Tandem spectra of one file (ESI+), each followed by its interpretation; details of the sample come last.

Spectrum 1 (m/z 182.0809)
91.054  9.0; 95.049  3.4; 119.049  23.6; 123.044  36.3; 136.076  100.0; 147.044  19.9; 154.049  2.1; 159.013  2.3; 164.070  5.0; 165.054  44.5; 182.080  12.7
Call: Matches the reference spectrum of Tyrosine. Formula C9H11NO3, ion [M+H]+, structure NC(Cc1ccc(O)cc1)C(=O)O. Compound class: Organic acids and derivatives / Carboxylic acids and derivatives. Retention 0.9 min.

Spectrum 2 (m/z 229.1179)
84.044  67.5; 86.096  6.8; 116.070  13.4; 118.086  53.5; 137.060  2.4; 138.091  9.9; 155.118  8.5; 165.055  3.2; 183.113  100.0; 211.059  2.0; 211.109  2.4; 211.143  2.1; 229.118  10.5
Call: Main product ions: 183.113 C9H15N2O2+, 118.086 C5H12NO2+, 116.070 C5H10NO2+, 84.044 C4H6NO+. Formula C10H16N2O4, ion [M+H]+. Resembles Pyroglutamylvaline (O=C(NC(C(=O)O)C(C)C)C1CCC(=O)N1) but not peak for peak; possibly an isomer. Retention 2.4 min.

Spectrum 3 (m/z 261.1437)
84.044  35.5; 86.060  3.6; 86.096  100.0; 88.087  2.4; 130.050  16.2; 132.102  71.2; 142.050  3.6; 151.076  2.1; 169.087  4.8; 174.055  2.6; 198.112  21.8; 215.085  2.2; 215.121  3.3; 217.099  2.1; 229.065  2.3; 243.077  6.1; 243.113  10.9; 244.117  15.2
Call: Level 2: gamma-Glutamylleucine | C11H20N2O5 | [M+H]+ | C(CC(=O)NC(CC(C)C)C(=O)O)C(N)C(=O)O A positional isomer or stereoisomer could give the same spectrum. Retention 2.6 min.

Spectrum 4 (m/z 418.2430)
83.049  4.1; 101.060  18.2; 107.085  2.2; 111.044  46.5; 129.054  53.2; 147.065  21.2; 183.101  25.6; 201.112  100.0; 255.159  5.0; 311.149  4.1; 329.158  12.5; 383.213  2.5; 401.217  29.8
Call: Peaks explained: 201.112 C10H17O4+, 129.054 C6H9O3+, 111.044 C6H7O2+. C20H32O8, [M+NH4]+: (AA-BD)2 cylic or an isomer (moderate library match). O=C1CCCCC(=O)OCCCCOC(=O)CCCCC(=O)OCCCCO1. Retention 9.5 min.

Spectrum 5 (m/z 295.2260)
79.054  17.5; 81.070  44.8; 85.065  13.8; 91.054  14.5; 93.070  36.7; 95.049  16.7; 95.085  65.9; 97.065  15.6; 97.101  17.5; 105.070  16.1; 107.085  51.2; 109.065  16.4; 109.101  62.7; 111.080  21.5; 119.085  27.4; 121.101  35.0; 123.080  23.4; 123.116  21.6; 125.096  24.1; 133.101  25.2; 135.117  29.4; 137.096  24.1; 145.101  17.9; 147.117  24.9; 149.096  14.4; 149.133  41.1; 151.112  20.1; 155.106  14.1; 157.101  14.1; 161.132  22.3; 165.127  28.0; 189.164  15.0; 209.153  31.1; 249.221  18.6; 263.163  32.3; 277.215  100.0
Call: Fragment formulas: 277.215 C18H29O2+, 149.133 C11H17+, 109.101 C8H13+, 107.085 C8H11+, 95.085 C7H11+, 81.070 C6H9+. [M+H]+ of C18H30O3. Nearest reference: FA 18:3;O; the fit is partial. Class: fatty acid. Retention 10.1 min.

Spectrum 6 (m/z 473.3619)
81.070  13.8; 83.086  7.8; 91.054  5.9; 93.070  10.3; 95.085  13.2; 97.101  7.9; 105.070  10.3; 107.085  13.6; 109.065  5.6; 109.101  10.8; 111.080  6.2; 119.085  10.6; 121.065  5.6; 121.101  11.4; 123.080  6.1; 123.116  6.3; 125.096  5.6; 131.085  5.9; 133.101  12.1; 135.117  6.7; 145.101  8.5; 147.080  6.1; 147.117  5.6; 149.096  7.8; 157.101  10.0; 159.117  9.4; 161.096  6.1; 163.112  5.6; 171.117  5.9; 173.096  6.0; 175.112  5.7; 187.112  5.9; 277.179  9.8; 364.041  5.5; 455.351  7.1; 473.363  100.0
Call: [M+H]+ of C30H48O4; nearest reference CC(C(O)C=CC(C)(C)O)C1CCC2(C)C3C(=O)C=C4C(CCC(O)C4(C)C)C3(C)CCC12C, or a close isomer. Class: Lipids and lipid-like molecules > Steroids and steroid derivatives. Retention 10.3 min.
